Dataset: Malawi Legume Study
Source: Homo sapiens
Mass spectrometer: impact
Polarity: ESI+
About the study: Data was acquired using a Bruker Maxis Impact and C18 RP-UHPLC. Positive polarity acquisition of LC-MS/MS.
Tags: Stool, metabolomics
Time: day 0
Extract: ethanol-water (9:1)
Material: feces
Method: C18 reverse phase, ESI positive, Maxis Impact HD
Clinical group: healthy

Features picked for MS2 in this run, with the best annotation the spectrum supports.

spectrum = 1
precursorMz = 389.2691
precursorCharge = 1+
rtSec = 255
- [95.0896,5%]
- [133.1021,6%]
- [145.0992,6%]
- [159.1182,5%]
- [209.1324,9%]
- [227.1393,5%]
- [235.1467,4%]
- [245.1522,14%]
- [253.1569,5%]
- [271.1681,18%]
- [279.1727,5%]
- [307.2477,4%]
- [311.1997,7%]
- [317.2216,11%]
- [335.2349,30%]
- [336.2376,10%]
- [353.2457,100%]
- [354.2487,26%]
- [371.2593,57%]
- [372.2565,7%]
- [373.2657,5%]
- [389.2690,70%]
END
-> The ion is C24H37O4+. (p = 1.00).
Annotated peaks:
  389.2690 C24H37O4+ (precursor)
  371.2593 C24H35O3+ loss of H2O
  353.2457 C24H33O2+ loss of 2 H2O
  335.2349 C24H31O+ loss of 3 H2O
  311.1997 C21H27O2+ loss of C3H10O2
  271.1681 C18H23O2+
  245.1522 C16H21O2+
  209.1324 C16H17+
  159.1182 C12H15+
  133.1021 C10H13+

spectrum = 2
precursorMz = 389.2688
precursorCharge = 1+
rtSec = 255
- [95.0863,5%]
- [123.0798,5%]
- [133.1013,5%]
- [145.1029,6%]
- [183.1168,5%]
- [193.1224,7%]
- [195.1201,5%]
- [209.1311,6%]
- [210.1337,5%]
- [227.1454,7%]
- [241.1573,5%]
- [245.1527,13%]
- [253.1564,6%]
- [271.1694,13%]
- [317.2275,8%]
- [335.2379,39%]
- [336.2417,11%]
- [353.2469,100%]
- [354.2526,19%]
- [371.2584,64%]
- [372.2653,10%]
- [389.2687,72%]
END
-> The ion is C24H37O4+. Likely class: Steroids and steroid derivatives. (p = 1.00).
Annotated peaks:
  389.2687 C24H37O4+ (precursor)
  371.2584 C24H35O3+ loss of H2O
  353.2469 C24H33O2+ loss of 2 H2O
  335.2379 C24H31O+ loss of 3 H2O
  317.2275 C24H29+ loss of H8O4
  271.1694 C18H23O2+
  245.1527 C16H21O2+
  241.1573 C17H21O+
  209.1311 C16H17+
  193.1224 C12H17O2+
  183.1168 C14H15+
  133.1013 C10H13+
  123.0798 C8H11O+
  95.0863 C7H11+

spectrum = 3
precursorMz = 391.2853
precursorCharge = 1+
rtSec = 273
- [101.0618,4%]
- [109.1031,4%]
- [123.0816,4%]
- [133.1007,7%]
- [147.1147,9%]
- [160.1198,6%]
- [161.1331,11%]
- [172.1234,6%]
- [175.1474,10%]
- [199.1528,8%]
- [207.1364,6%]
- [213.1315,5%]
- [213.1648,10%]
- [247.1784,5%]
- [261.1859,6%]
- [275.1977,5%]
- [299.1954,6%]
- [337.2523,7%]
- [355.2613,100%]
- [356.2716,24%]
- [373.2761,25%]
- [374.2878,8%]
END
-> The ion is C24H39O4+. (p = 1.00).
Annotated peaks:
  373.2761 C24H37O3+ loss of H2O
  355.2613 C24H35O2+ loss of 2 H2O
  337.2523 C24H33O+ loss of 3 H2O
  261.1859 C17H25O2+
  213.1648 C16H21+
  207.1364 C13H19O2+
  175.1474 C13H19+
  161.1331 C12H17+
  133.1007 C10H13+
  123.0816 C8H11O+

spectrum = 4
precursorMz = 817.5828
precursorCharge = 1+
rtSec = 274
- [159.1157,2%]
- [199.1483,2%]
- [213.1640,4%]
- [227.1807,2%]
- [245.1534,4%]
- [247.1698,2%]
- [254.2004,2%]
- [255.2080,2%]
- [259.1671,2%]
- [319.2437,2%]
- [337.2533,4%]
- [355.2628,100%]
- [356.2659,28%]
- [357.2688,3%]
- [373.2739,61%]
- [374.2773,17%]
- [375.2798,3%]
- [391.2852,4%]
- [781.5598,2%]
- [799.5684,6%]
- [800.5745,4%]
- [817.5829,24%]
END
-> The ion is C48H81O10+. (p = 1.00).
Annotated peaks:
  817.5829 C48H81O10+ (precursor)
  799.5684 C48H79O9+ loss of H2O
  373.2739 C24H37O3+
  355.2628 C24H35O2+
  337.2533 C24H33O+
  245.1534 C16H21O2+
Structure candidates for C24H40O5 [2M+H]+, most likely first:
  cholic acid, CC(CCC(=O)O)C1CCC2C3C(O)CC4CC(O)CCC4(C)C3CC(O)C12C (0.30)
  something else (0.70)

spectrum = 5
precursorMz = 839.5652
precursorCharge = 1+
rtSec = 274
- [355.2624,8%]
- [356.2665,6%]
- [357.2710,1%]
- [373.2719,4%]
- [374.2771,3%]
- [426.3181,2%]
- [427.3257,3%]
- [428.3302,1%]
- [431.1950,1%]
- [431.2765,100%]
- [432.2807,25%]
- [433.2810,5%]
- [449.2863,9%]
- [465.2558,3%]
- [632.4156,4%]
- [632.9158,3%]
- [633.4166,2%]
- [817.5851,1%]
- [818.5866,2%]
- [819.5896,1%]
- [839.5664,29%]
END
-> The ion is C48H80NaO10+. (p = 1.00)

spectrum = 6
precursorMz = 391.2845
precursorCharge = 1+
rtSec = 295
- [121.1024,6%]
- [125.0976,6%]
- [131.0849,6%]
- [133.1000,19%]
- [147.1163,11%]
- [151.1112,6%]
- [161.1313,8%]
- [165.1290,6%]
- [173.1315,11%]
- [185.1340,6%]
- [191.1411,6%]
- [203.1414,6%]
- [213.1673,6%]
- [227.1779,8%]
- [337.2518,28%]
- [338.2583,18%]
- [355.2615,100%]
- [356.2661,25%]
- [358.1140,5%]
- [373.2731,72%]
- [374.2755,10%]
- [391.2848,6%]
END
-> C24H38O4, [M+H]+: 3a,7k-chenodeoxy-cholic-acid or an isomer (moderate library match). CC(CCC(=O)O)C1CCC2C3C(=O)CC4CC(O)CCC4(C)C3CCC12C.
Annotated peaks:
  391.2848 C24H39O4+ (precursor)
  373.2731 C24H37O3+ loss of H2O
  355.2615 C24H35O2+ loss of 2 H2O
  337.2518 C24H33O+ loss of 3 H2O
  227.1779 C17H23+
  173.1315 C13H17+

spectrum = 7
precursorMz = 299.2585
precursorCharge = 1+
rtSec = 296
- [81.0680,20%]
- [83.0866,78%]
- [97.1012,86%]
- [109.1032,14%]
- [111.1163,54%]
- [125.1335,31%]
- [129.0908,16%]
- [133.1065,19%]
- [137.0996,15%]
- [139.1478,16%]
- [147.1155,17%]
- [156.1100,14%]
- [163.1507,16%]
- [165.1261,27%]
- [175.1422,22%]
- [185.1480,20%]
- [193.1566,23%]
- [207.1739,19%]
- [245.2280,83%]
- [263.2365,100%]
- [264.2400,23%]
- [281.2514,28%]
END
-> The ion is C18H35O3+. (p = 1.00).
Annotated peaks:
  263.2365 C18H31O+ loss of 2 H2O
  245.2280 C18H29+ loss of 3 H2O
  139.1478 C10H19+
  129.0908 C7H13O2+
  125.1335 C9H17+
  111.1163 C8H15+
  97.1012 C7H13+
  83.0866 C6H11+

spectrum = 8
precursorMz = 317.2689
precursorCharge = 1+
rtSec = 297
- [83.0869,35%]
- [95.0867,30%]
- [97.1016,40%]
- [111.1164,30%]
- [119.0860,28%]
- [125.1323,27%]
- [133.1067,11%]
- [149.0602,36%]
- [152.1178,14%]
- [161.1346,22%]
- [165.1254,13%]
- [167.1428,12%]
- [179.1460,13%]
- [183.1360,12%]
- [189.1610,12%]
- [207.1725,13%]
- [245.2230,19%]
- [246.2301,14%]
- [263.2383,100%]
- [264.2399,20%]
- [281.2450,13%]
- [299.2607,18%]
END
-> C18H37O4+; most likely C18H36O4 as [M+H]+. No structure assigned. (p = 0.95).
Annotated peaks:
  299.2607 C18H35O3+ loss of H2O
  263.2383 C18H31O+ loss of 3 H2O
  167.1428 C11H19O+
  125.1323 C9H17+
  119.0860 C9H11+
  111.1164 C8H15+
  97.1016 C7H13+
  95.0867 C7H11+
  83.0869 C6H11+

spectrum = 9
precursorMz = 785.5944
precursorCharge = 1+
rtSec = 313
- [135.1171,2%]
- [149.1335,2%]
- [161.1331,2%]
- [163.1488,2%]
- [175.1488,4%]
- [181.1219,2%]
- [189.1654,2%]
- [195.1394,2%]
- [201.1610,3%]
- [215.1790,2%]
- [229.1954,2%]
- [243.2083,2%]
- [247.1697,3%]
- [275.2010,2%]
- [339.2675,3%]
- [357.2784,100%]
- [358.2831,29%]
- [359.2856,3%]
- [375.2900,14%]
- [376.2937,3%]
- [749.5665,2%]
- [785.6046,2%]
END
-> The ion is C48H81O8+. Likely class: Steroids and steroid derivatives. (p = 1.00).
Annotated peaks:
  375.2900 C24H39O3+
  357.2784 C24H37O2+
Structure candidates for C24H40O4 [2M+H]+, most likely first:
  ChenoDeoxyCholic acid, CC(CCC(=O)O)C1CCC2C3C(O)CC4CC(O)CCC4(C)C3CCC12C (0.30)
  Hyodeoxycholic acid, CC(CCC(=O)O)C1CCC2C3CC(O)C4CC(O)CCC4(C)C3CCC12C (0.06)
  something else (0.64)

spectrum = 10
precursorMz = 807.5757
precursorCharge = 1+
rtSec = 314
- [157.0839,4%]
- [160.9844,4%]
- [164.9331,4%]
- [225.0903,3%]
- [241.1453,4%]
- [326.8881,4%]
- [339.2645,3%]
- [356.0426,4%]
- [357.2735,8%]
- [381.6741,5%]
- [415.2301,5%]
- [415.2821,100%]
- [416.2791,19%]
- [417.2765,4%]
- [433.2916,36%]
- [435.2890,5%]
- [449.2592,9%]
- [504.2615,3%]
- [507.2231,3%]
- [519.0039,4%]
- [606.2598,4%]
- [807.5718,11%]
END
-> The ion is C48H80NaO8+. (p = 0.97).
Annotated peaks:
  807.5718 C48H80NaO8+ (precursor)
  157.0839 C6H14NaO3+

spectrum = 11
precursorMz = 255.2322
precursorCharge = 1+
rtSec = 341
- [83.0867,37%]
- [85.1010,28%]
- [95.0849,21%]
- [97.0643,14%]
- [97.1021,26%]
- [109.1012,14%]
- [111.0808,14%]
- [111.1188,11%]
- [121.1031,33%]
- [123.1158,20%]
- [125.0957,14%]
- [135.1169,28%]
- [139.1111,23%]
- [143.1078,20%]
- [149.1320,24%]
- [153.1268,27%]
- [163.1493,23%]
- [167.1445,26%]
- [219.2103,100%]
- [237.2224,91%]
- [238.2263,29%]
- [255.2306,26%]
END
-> The ion is C16H31O2+. (p = 1.00).
Annotated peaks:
  255.2306 C16H31O2+ (precursor)
  237.2224 C16H29O+ loss of H2O
  219.2103 C16H27+ loss of 2 H2O
  153.1268 C10H17O+
  143.1078 C8H15O2+
  139.1111 C9H15O+
  135.1169 C10H15+
  125.0957 C8H13O+
  123.1158 C9H15+
  111.0808 C7H11O+
  109.1012 C8H13+
  97.1021 C7H13+
  97.0643 C6H9O+
  95.0849 C7H11+
  85.1010 C6H13+
  83.0867 C6H11+

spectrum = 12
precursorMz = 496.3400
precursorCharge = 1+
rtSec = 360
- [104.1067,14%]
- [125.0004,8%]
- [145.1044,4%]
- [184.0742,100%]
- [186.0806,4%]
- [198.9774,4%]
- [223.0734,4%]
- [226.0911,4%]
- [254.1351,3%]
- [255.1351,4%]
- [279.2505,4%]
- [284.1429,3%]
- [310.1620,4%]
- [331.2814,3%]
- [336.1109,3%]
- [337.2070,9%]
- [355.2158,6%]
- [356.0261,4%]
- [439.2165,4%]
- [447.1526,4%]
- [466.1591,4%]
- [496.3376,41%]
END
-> LPC 16:0, C24H50NO7P, [M+H]+; lysophosphatidylcholine by its class-specific fragments.
Annotated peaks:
  496.3376 C24H51NO7P+ (precursor)
  184.0742 C5H15NO4P+
  125.0004 C2H6O4P+
  104.1067 C5H14NO+

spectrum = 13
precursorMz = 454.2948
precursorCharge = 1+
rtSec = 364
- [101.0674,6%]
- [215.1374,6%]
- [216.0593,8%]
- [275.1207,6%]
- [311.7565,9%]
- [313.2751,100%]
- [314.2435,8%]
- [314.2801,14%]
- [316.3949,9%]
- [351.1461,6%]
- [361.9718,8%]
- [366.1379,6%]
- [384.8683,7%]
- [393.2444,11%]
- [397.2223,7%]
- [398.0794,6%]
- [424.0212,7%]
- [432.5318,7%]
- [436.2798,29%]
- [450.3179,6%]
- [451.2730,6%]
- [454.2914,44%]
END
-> lysophosphatidylethanolamine; LPE 16:0; C21H44NO7P; [M+H]+.
Annotated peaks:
  454.2914 C21H45NO7P+ (precursor)
  436.2798 C21H43NO6P+ loss of H2O
  313.2751 C19H37O3+

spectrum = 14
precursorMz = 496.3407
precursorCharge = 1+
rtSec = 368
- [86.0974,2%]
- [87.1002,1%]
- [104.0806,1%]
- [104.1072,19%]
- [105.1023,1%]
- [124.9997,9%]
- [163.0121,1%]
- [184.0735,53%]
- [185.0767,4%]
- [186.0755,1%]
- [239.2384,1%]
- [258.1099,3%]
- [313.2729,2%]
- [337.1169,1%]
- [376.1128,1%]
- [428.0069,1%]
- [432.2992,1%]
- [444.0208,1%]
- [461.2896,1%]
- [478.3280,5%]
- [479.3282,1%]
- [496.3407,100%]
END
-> Lipid: LPC 16:0 (C24H50NO7P, [M+H]+). Branching and the place of the chain on the backbone are not determined.
Annotated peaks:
  496.3407 C24H51NO7P+ (precursor)
  478.3280 C24H49NO6P+ loss of H2O
  313.2729 C19H37O3+
  258.1099 C8H21NO6P+
  184.0735 C5H15NO4P+
  124.9997 C2H6O4P+
  104.1072 C5H14NO+

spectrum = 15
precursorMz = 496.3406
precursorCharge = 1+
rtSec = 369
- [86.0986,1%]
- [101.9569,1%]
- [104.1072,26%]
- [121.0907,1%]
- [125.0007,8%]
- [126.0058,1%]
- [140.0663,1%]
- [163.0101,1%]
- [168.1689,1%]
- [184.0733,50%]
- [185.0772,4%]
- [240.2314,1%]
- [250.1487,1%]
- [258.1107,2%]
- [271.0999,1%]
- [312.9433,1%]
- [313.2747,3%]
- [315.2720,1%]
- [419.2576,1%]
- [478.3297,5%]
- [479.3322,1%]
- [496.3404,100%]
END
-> Fragments are those of a lysophosphatidylcholine. Mass fits LPC 16:0, C24H50NO7P, as [M+H]+.
Annotated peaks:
  496.3404 C24H51NO7P+ (precursor)
  478.3297 C24H49NO6P+ loss of H2O
  313.2747 C19H37O3+
  184.0733 C5H15NO4P+
  125.0007 C2H6O4P+
  104.1072 C5H14NO+

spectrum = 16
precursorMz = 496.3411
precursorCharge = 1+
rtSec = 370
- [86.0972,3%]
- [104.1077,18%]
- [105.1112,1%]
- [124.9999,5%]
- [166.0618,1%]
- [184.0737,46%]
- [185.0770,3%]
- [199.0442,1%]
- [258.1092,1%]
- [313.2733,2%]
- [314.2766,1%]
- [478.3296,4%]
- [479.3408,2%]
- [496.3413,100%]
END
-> Lipid: LPC 16:0 (C24H50NO7P, [M+H]+).
Annotated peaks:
  496.3413 C24H51NO7P+ (precursor)
  478.3296 C24H49NO6P+ loss of H2O
  184.0737 C5H15NO4P+
  124.9999 C2H6O4P+
  104.1077 C5H14NO+
  86.0972 C5H12N+

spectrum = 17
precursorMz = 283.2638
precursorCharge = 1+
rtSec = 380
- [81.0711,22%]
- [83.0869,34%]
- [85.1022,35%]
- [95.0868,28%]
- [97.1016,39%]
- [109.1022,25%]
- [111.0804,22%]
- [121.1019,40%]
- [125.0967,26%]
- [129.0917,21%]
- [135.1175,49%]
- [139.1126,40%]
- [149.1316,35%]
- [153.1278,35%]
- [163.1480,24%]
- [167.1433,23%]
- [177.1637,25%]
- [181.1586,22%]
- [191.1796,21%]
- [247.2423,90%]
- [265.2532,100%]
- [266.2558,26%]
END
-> The ion is C18H35O2+. (p = 1.00).
Annotated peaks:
  265.2532 C18H33O+ loss of H2O
  247.2423 C18H31+ loss of 2 H2O
  181.1586 C12H21O+
  167.1433 C11H19O+
  153.1278 C10H17O+
  149.1316 C11H17+
  139.1126 C9H15O+
  135.1175 C10H15+
  129.0917 C7H13O2+
  125.0967 C8H13O+
  121.1019 C9H13+
  111.0804 C7H11O+
  109.1022 C8H13+
  97.1016 C7H13+
  95.0868 C7H11+
  85.1022 C6H13+
  83.0869 C6H11+
  81.0711 C6H9+

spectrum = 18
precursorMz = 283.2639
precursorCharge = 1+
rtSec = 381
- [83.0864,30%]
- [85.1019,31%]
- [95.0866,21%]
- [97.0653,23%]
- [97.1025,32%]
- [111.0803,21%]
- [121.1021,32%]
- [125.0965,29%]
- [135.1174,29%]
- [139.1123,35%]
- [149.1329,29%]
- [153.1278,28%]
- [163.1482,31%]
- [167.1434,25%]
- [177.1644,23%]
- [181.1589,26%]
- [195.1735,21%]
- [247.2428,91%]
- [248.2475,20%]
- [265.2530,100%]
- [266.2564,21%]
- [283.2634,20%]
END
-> The ion is C18H35O2+. (p = 1.00).
Annotated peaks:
  283.2634 C18H35O2+ (precursor)
  265.2530 C18H33O+ loss of H2O
  247.2428 C18H31+ loss of 2 H2O
  195.1735 C13H23O+ loss of C5H12O
  181.1589 C12H21O+
  167.1434 C11H19O+
  153.1278 C10H17O+
  149.1329 C11H17+
  139.1123 C9H15O+
  135.1174 C10H15+
  125.0965 C8H13O+
  121.1021 C9H13+
  111.0803 C7H11O+
  97.1025 C7H13+
  97.0653 C6H9O+
  95.0866 C7H11+
  85.1019 C6H13+
  83.0864 C6H11+

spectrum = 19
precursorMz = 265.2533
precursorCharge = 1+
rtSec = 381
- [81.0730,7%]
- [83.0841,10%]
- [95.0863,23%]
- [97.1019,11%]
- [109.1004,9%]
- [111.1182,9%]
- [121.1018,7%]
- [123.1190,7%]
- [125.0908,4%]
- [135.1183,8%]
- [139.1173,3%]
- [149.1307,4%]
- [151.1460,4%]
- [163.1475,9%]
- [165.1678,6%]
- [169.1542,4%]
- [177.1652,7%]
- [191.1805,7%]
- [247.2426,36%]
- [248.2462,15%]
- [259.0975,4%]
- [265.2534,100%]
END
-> The ion is C18H33O+. (p = 1.00).
Annotated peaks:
  265.2534 C18H33O+ (precursor)
  247.2426 C18H31+ loss of H2O
  191.1805 C14H23+ loss of C4H10O
  177.1652 C13H21+ loss of C5H12O
  163.1475 C12H19+
  121.1018 C9H13+
  109.1004 C8H13+
  97.1019 C7H13+
  95.0863 C7H11+

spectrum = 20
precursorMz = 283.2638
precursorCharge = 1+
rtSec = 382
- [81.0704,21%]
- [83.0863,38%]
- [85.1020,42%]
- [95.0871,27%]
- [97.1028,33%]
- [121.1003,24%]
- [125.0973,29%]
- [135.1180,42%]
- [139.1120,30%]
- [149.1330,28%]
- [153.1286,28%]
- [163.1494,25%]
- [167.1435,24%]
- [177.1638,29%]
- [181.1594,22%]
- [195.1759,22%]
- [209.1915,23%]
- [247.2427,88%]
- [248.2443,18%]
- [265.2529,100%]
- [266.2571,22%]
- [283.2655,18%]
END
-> The ion is C18H35O2+. (p = 1.00).
Annotated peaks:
  283.2655 C18H35O2+ (precursor)
  265.2529 C18H33O+ loss of H2O
  247.2427 C18H31+ loss of 2 H2O
  209.1915 C14H25O+ loss of C4H10O
  195.1759 C13H23O+ loss of C5H12O
  181.1594 C12H21O+
  167.1435 C11H19O+
  153.1286 C10H17O+
  149.1330 C11H17+
  139.1120 C9H15O+
  135.1180 C10H15+
  125.0973 C8H13O+
  121.1003 C9H13+
  85.1020 C6H13+
  83.0863 C6H11+
  81.0704 C6H9+
